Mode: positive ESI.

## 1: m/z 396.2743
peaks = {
    57.071: (110, "C4H9+"),
    74.097: 999,
    75.100: 41,
    187.112: (153, "C13H15O+"),
    220.177: 41,
    220.201: 49
}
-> The ion is C22H38NO5+. It comes off at 394 s.

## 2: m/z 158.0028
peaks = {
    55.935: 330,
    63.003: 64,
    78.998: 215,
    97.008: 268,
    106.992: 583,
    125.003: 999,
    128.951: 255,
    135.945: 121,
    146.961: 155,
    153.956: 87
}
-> Unassigned. It comes off at 396 s.

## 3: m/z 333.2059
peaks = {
    74.097: 334,
    81.070: (179, "C6H9+"),
    95.086: (174, "C7H11+"),
    107.086: (999, "C8H11+"),
    121.101: 191,
    149.096: (211, "C10H13O+ (loss of C10H16O3)"),
    167.107: (912, "C10H15O2+ (loss of C10H14O2)"),
    219.917: 213,
    243.209: 187,
    287.201: (387, "C19H27O2+ (loss of CH2O2)")
}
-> The ion is C20H29O4+. It comes off at 400 s.

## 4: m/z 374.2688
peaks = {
    57.071: (92, "C4H9+"),
    74.097: (999, "C4H12N+"),
    75.100: 52,
    81.070: (55, "C6H9+"),
    85.065: (105, "C5H9O+"),
    107.086: (51, "C8H11+"),
    135.117: (44, "C10H15+"),
    164.930: 60,
    216.945: 202,
    303.337: 51
}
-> The ion is C23H36NO3+. It comes off at 424 s.

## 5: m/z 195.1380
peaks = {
    57.071: (999, "C4H9+ (loss of C8H10O2)"),
    95.086: (376, "C7H11+ (loss of C5H8O2)"),
    109.101: (873, "C8H13+ (loss of C4H6O2)"),
    111.081: (512, "C7H11O+ (loss of C5H8O)"),
    125.096: (274, "C8H13O+ (loss of C4H6O)"),
    139.075: (285, "C8H11O2+ (loss of C4H8)"),
    149.132: (544, "C11H17+ (loss of CH2O2)"),
    150.976: 230,
    167.143: (453, "C11H19O+ (loss of CO)"),
    195.137: (224, "C12H19O2+ (precursor)")
}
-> The ion is C12H19O2+. It comes off at 425 s.

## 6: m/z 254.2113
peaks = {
    67.055: (550, "C5H7+ (loss of C10H21NO2)"),
    69.071: (241, "C5H9+ (loss of C10H19NO2)"),
    81.070: (612, "C6H9+ (loss of C9H19NO2)"),
    83.086: (196, "C6H11+ (loss of C9H17NO2)"),
    93.070: (221, "C7H9+ (loss of C8H19NO2)"),
    95.086: (999, "C7H11+ (loss of C8H17NO2)"),
    107.086: (201, "C8H11+ (loss of C7H17NO2)"),
    109.101: (691, "C8H13+ (loss of C7H15NO2)"),
    121.101: 362,
    135.117: (263, "C10H15+ (loss of C5H13NO2)")
}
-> The ion is C15H28NO2+. It comes off at 435 s.

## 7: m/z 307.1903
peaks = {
    59.050: (123, "C3H7O+"),
    69.070: (216, "C5H9+"),
    74.097: 156,
    83.049: (127, "C5H7O+"),
    95.049: (220, "C6H7O+"),
    97.065: (164, "C6H9O+"),
    111.081: (179, "C7H11O+ (loss of C11H16O3)"),
    149.096: (999, "C10H13O+ (loss of C8H14O3)"),
    217.897: 176,
    289.179: (168, "C18H25O3+ (loss of H2O)")
}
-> The ion is C18H27O4+. It comes off at 436 s.

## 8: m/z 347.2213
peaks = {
    74.097: 430,
    107.086: (153, "C8H11+"),
    121.101: 248,
    233.080: 410,
    251.179: (363, "C19H23+ (loss of C2H8O4)"),
    269.189: 338,
    297.184: 145,
    315.195: (999, "C20H27O3+ (loss of CH4O)"),
    316.199: 265,
    317.208: 185
}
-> The ion is C21H31O4+. It comes off at 447 s.

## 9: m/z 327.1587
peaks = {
    74.097: 151,
    211.112: (108, "C15H15O+ (loss of C5H8O3)"),
    238.099: (176, "C16H14O2+•"),
    239.106: (476, "C16H15O2+ (loss of C4H8O2)"),
    281.153: (805, "C19H21O2+ (loss of CH2O2)"),
    282.157: 178,
    283.169: 164,
    299.164: (999, "C19H23O3+ (loss of CO)"),
    300.168: 236,
    327.158: (187, "C20H23O4+ (precursor)")
}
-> The ion is C20H23O4+. It comes off at 451 s.
Candidates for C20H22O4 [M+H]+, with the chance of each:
- triptonolide, CC(C)c1ccc2c(c1O)C(=O)CC1C3=C(CCC21C)C(=O)OC3 23%
- CC(C)C1=CC2=CC3OC(=O)C4(C)CCC=C(C2=C(O)C1=O)C34C 11%
- CC(C)c1cc2c(cc1O)C1(C)CCCC3(C)C(=O)OC(=C31)C2=O 9%
- Triptoquinonide, CC(C)C1=CC(=O)C2=C(CCC3C4=C(CCC23C)C(=O)OC4)C1=O 5%
- not listed 52%

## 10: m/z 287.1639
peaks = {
    69.070: (112, "C5H9+"),
    81.070: (147, "C6H9+"),
    95.086: (136, "C7H11+ (loss of C11H12O3)"),
    109.101: (135, "C8H13+ (loss of C10H10O3)"),
    159.080: (999, "C11H11O+ (loss of C7H12O2)"),
    171.081: (187, "C12H11O+ (loss of C6H12O2)"),
    185.095: 132,
    213.127: (109, "C15H17O+ (loss of C3H6O2)"),
    220.195: 165,
    287.162: (233, "C18H23O3+ (precursor)")
}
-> The ion is C18H23O3+. It comes off at 455 s.

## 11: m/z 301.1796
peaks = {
    95.086: (265, "C7H11+"),
    109.101: (999, "C8H13+ (loss of C11H12O3)"),
    123.117: (316, "C9H15+ (loss of C10H10O3)"),
    131.086: (832, "C10H11+ (loss of C9H14O3)"),
    133.101: 644,
    173.133: (225, "C13H17+ (loss of C6H8O3)"),
    255.173: 476,
    257.190: (353, "C18H25O+ (loss of CO2)"),
    274.932: 874,
    301.179: (586, "C19H25O3+ (precursor)")
}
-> The ion is C19H25O3+. It comes off at 458 s.

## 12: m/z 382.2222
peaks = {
    57.070: (101, "C4H9+"),
    74.097: 999,
    109.101: (157, "C8H13+"),
    137.096: (189, "C9H13O+"),
    255.174: (187, "C18H23O+ (loss of C2H9NO5)"),
    257.189: 353,
    258.193: 65,
    301.180: (148, "C19H25O3+ (loss of CH7NO3)"),
    348.287: 69,
    358.887: 65
}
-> The ion is C20H32NO6+. It comes off at 459 s.

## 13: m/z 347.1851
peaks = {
    69.071: (76, "C5H9+"),
    74.097: 284,
    81.070: (84, "C6H9+"),
    205.086: (65, "C12H13O3+ (loss of C8H14O2)"),
    213.081: 133,
    219.101: (999, "C13H15O3+ (loss of C7H12O2)"),
    220.105: 157,
    231.100: 375,
    301.181: (80, "C19H25O3+ (loss of CH2O2)"),
    347.185: (681, "C20H27O5+ (precursor)")
}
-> The ion is C20H27O5+. It comes off at 473 s.

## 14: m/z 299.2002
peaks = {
    55.055: (150, "C4H7+"),
    81.070: (175, "C6H9+"),
    83.050: (599, "C5H7O+"),
    84.045: 146,
    95.086: (109, "C7H11+"),
    123.117: (999, "C9H15+ (loss of C11H12O2)"),
    133.101: 121,
    155.085: (116, "C12H11+ (loss of C8H16O2)"),
    211.148: (147, "C16H19+ (loss of C4H8O2)"),
    253.195: (298, "C19H25+ (loss of CH2O2)")
}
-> The ion is C20H27O2+. It comes off at 475 s.
Candidates, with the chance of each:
- CC(C)c1ccc2c(c1)CC=C1C(C)(C(=O)O)CCCC12C as [M+H]+ 6%
- CC(C)c1ccc2c(c1)C(O)CC1C(C)(C(=O)O)CCCC21C as [M+H-H2O]+ 5%
- CC(C)c1ccc2c(c1)CC1OC(=O)C3(C)CCCC2(C)C13 as [M+H]+ 4%
- not listed 85%

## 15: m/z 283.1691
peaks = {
    67.055: (123, "C5H7+"),
    69.070: (107, "C5H9+"),
    85.065: (122, "C5H9O+ (loss of C14H14O)"),
    171.081: (116, "C12H11O+ (loss of C7H12O)"),
    213.127: (131, "C15H17O+ (loss of C4H6O)"),
    223.112: (147, "C16H15O+ (loss of C3H8O)"),
    240.113: 246,
    241.122: (999, "C16H17O2+ (loss of C3H6)"),
    242.125: 180,
    283.169: (757, "C19H23O2+ (precursor)")
}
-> The ion is C19H23O2+. It comes off at 480 s.
Candidates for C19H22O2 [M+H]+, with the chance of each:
- 12-hydroxy-1-oxo-20-norabieta-5(10),6,8,11,13-pentaene, CC(C)c1cc2ccc3c(c2cc1O)C(=O)CCC3(C)C 7%
- CC1=C2C=Cc3c(ccc(C(C)C)c3O)C2(C)CCC1=O (in silico) 5%
- not listed 88%

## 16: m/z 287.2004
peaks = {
    81.070: (290, "C6H9+"),
    95.086: (680, "C7H11+ (loss of C12H16O2)"),
    123.081: (487, "C8H11O+ (loss of C11H16O)"),
    147.080: (999, "C10H11O+ (loss of C9H16O)"),
    147.117: (291, "C11H15+ (loss of C8H12O2)"),
    171.081: (349, "C12H11O+ (loss of C7H16O)"),
    213.127: (451, "C15H17O+ (loss of C4H10O)"),
    227.143: (392, "C16H19O+ (loss of C3H8O)"),
    269.189: 635,
    287.200: (846, "C19H27O2+ (precursor)")
}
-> The ion is C19H27O2+. It comes off at 484 s.

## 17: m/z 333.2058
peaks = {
    74.097: 165,
    95.086: (206, "C7H11+"),
    147.080: (356, "C10H11O+ (loss of C10H18O3)"),
    213.127: 405,
    227.143: (246, "C16H19O+ (loss of C4H10O3)"),
    269.189: 818,
    270.193: 206,
    287.200: (999, "C19H27O2+ (loss of CH2O2)"),
    288.203: 245,
    297.185: (157, "C20H25O2+ (loss of 2 H2O)")
}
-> Likely formula C20H28O4 ([M+H]+, ion C20H29O4+). It comes off at 485 s.

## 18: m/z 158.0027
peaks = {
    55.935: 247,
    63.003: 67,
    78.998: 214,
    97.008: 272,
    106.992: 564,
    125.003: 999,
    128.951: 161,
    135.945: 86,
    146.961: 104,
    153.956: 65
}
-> Not annotated. It comes off at 487 s.

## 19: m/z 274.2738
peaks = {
    57.070: (100, "C4H9+"),
    70.066: 89,
    73.029: (80, "C3H5O2+"),
    88.076: 194,
    106.086: 131,
    224.926: 89,
    230.943: 139,
    246.938: 104,
    256.263: (84, "C16H34NO+ (loss of H2O)"),
    274.274: (999, "C16H36NO2+ (precursor)")
}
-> The ion is C16H36NO2+. It comes off at 490 s.

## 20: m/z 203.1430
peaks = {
    69.070: (668, "C5H9+ (loss of C9H10O)"),
    95.049: (350, "C6H7O+ (loss of C8H12)"),
    105.070: (312, "C8H9+ (loss of C6H10O)"),
    119.086: (370, "C9H11+ (loss of C5H8O)"),
    143.085: (282, "C11H11+ (loss of C3H8O)"),
    145.101: (340, "C11H13+ (loss of C3H6O)"),
    157.101: (534, "C12H13+ (loss of C2H6O)"),
    159.117: (429, "C12H15+ (loss of C2H4O)"),
    185.132: (366, "C14H17+ (loss of H2O)"),
    203.143: (999, "C14H19O+ (precursor)")
}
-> The ion is C14H19O+. It comes off at 504 s.

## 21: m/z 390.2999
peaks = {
    57.070: (185, "C4H9+"),
    71.086: (56, "C5H11+"),
    74.097: (999, "C4H12N+"),
    75.100: 50,
    81.071: (57, "C6H9+"),
    123.117: (43, "C9H15+"),
    149.023: (301, "C8H5O3+"),
    390.298: (82, "C24H40NO3+ (precursor)")
}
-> The ion is C24H40NO3+. It comes off at 541 s.

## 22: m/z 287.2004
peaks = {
    95.086: (537, "C7H11+ (loss of C12H16O2)"),
    123.080: (497, "C8H11O+ (loss of C11H16O)"),
    133.101: 348,
    147.080: (999, "C10H11O+ (loss of C9H16O)"),
    147.117: (296, "C11H15+ (loss of C8H12O2)"),
    213.127: (274, "C15H17O+ (loss of C4H10O)"),
    227.143: (402, "C16H19O+ (loss of C3H8O)"),
    259.206: (262, "C18H27O+ (loss of CO)"),
    269.190: (602, "C19H25O+ (loss of H2O)"),
    287.201: (652, "C19H27O2+ (precursor)")
}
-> The ion is C19H27O2+. It comes off at 550 s.

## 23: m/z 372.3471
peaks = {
    55.055: (428, "C4H7+"),
    57.071: (603, "C4H9+"),
    69.070: (999, "C5H9+"),
    71.086: (441, "C5H11+"),
    74.097: 506,
    81.070: (545, "C6H9+"),
    83.086: (919, "C6H11+"),
    95.086: (741, "C7H11+"),
    97.102: (802, "C7H13+"),
    109.102: (420, "C8H13+")
}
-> The ion is C22H46NO3+. It comes off at 552 s.

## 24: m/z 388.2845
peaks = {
    57.071: (245, "C4H9+"),
    69.070: (95, "C5H9+"),
    71.086: (100, "C5H11+"),
    74.097: (999, "C4H12N+"),
    81.070: (121, "C6H9+"),
    95.086: (89, "C7H11+"),
    109.101: (90, "C8H13+"),
    149.023: (288, "C8H5O3+"),
    219.152: 186,
    388.282: (112, "C24H38NO3+ (precursor)")
}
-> The ion is C24H38NO3+. It comes off at 553 s.

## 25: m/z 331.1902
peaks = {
    71.050: (116, "C4H7O+"),
    91.055: (25, "C7H7+"),
    159.080: (20, "C11H11O+ (loss of C9H16O3)"),
    197.133: (28, "C15H17+ (loss of C5H10O4)"),
    215.143: (149, "C15H19O+ (loss of C5H8O3)"),
    216.147: 29,
    261.148: (76, "C16H21O3+ (loss of C4H6O)"),
    267.174: (23, "C19H23O+ (loss of CH2O2 + H2O)"),
    285.185: (34, "C19H25O2+ (loss of CH2O2)"),
    331.190: (999, "C20H27O4+ (precursor)")
}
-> Likely formula C20H26O4 ([M+H]+, ion C20H27O4+). It comes off at 553 s.

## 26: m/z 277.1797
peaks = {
    57.071: (249, "C4H9+"),
    179.107: (179, "C11H15O2+ (loss of C6H10O)"),
    235.169: (999, "C15H23O2+ (loss of C2H2O)"),
    236.172: 181,
    277.180: (517, "C17H25O3+ (precursor)")
}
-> The ion is C17H25O3+. It comes off at 558 s.

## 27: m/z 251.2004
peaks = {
    57.071: (213, "C4H9+ (loss of C12H18O2)"),
    69.071: (205, "C5H9+ (loss of C11H18O2)"),
    81.070: (316, "C6H9+ (loss of C10H18O2)"),
    95.086: (506, "C7H11+ (loss of C9H16O2)"),
    109.101: (334, "C8H13+ (loss of C8H14O2)"),
    121.101: 202,
    135.117: (184, "C10H15+ (loss of C6H12O2)"),
    191.179: (999, "C14H23+ (loss of C2H4O2)"),
    192.183: 185,
    209.132: 185
}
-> Likely formula C16H26O2 ([M+H]+, ion C16H27O2+). It comes off at 558 s.
Candidates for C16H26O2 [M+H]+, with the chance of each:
- Sclareolide, CC1(C)CCCC2(C)C1CCC1(C)OC(=O)CC12 37%
- CC1CCC2C(C)(C)CCCC23CC(=O)OC13C 4%
- CC1CC2C(C)(C)CCCC2(C)C2CC(=O)OC12 4%
- CC1CCCC2(C)C1CCC(C)C21CCC(=O)O1 3%
- not listed 52%

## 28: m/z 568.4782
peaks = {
    57.071: (246, "C4H9+"),
    59.050: (46, "C3H7O+"),
    71.086: (139, "C5H11+"),
    74.097: 999,
    85.102: (83, "C6H13+"),
    87.044: (59, "C4H7O2+"),
    89.060: 271,
    103.039: (284, "C4H7O3+"),
    133.086: 104
}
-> The ion is C30H66NO8+. Likely class: Organooxygen compounds. It comes off at 577 s.

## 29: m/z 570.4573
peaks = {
    87.044: (44, "C4H7O2+"),
    89.060: (999, "C4H9O2+"),
    90.063: 46,
    133.086: 478,
    177.112: (113, "C8H17O4+")
}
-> Likely formula C29H60O9 ([M+NH4]+, ion C29H64NO9+). Likely class: Organooxygen compounds. It comes off at 586 s.
Candidates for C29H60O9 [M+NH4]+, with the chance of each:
- CCCCCCCCCCCC(C)OCCOCCOCCOCCOCCOCCOCCOCCO 26%
- CCCCCCCCCCCCCOCCOCCOCCOCCOCCOCCOCCOCCO 14%
- CCCCCCCCCCC(CC)OCCOCCOCCOCCOCCOCCOCCOCCO (in silico) 4%
- CCCCCCC(CCCCCC)OCCOCCOCCOCCOCCOCCOCCOCCO (in silico) 3%
- not listed 53%

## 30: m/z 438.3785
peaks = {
    89.060: 999,
    90.063: 45,
    133.086: 474,
    151.096: (42, "C6H15O4+"),
    177.112: 68,
    239.149: (212, "C10H23O6+ (loss of C13H29N)")
}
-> Likely formula C23H48O6 ([M+NH4]+, ion C23H52NO6+). Likely class: Organooxygen compounds. It comes off at 592 s.
Candidates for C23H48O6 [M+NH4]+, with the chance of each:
- 2-[2-[2-[2-(2-tridecoxyethoxy)ethoxy]ethoxy]ethoxy]ethanol, CCCCCCCCCCCCCOCCOCCOCCOCCOCCO 30%
- not listed 70%

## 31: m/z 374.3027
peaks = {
    57.071: (60, "C4H9+"),
    71.086: (49, "C5H11+"),
    74.097: (31, "C4H12N+"),
    81.070: (20, "C6H9+"),
    85.102: (30, "C6H13+"),
    89.060: 235,
    90.977: 27,
    133.086: 50,
    195.123: 33,
    374.303: (999, "C22H41NNaO2+ (precursor)")
}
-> The ion is C22H41NNaO2+. Another ion of the same compound would help confirm this. It comes off at 599 s.

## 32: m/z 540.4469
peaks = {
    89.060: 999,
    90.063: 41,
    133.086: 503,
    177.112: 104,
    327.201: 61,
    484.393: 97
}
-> Likely formula C28H58O8 ([M+NH4]+, ion C28H62NO8+). Likely class: Organooxygen compounds. It comes off at 604 s.
Candidates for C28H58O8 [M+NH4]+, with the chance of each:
- CCCCCCCCCCCCCCOCCOCCOCCOCCOCCOCCOCCO 38%
- CCCCCCCCCCCCC(C)OCCOCCOCCOCCOCCOCCOCCO (in silico) 8%
- not listed 54%

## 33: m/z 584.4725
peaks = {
    57.071: (221, "C4H9+"),
    71.086: (182, "C5H11+"),
    74.097: 240,
    85.102: (119, "C6H13+"),
    89.060: (999, "C4H9O2+"),
    95.086: (96, "C7H11+"),
    109.102: (79, "C8H13+"),
    133.086: 384,
    173.132: (132, "C13H17+"),
    177.112: (101, "C8H17O4+")
}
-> The ion is C30H66NO9+. Likely class: Organooxygen compounds. It comes off at 608 s.

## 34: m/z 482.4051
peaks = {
    57.070: (153, "C4H9+"),
    71.086: (62, "C5H11+"),
    74.097: 505,
    81.070: (62, "C6H9+"),
    89.060: 999,
    95.086: (79, "C7H11+"),
    133.086: 440,
    177.112: 133,
    240.232: (329, "C15H30NO+"),
    283.175: 110
}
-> The ion is C25H56NO7+. Likely class: Organooxygen compounds. It comes off at 609 s.

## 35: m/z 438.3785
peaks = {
    57.071: (173, "C4H9+"),
    71.086: (178, "C5H11+"),
    74.097: 322,
    81.070: (143, "C6H9+"),
    89.060: 999,
    123.117: (135, "C9H15+"),
    133.086: 540,
    141.127: (120, "C9H17O+"),
    155.070: (91, "C8H11O3+"),
    239.149: (245, "C10H23O6+ (loss of C13H29N)")
}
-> The ion is C23H52NO6+. Likely class: Organooxygen compounds. It comes off at 632 s.

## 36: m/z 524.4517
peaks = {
    57.071: (254, "C4H9+"),
    71.086: (214, "C5H11+"),
    73.065: (42, "C4H9O+"),
    74.097: 289,
    85.102: (144, "C6H13+"),
    89.060: 999,
    90.063: 46,
    133.086: 431,
    177.112: 92
}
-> The ion is C28H62NO7+. Likely class: Organooxygen compounds. It comes off at 636 s.

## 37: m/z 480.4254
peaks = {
    57.071: (248, "C4H9+"),
    71.086: (229, "C5H11+"),
    74.097: 305,
    85.102: (149, "C6H13+"),
    89.060: 999,
    90.064: 44,
    133.086: 388,
    177.112: 73,
    239.149: (51, "C10H23O6+"),
    283.175: 41
}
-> The ion is C26H58NO6+. Likely class: Organooxygen compounds. It comes off at 637 s.

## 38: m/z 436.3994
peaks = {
    57.071: (271, "C4H9+"),
    71.086: (222, "C5H11+"),
    74.097: 408,
    85.102: (141, "C6H13+"),
    89.060: 999,
    133.086: 339,
    177.112: 50,
    195.122: 114,
    239.148: 83
}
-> The ion is C24H54NO5+. Likely class: Organooxygen compounds. It comes off at 638 s.

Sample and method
Source given for the study: environmental samples
Instrument: Q Exactive HF
Preparation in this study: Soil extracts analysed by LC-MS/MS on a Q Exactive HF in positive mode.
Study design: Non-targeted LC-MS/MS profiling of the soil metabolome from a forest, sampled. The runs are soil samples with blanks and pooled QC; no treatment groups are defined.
Material: forest soil
Method: positive mode LC-MS/MS, Q Exactive HF
Setting: forest
Project: Tuebingen Forest Soil Meta-Metabolome
Keywords: Soil, Meta-Metabolome
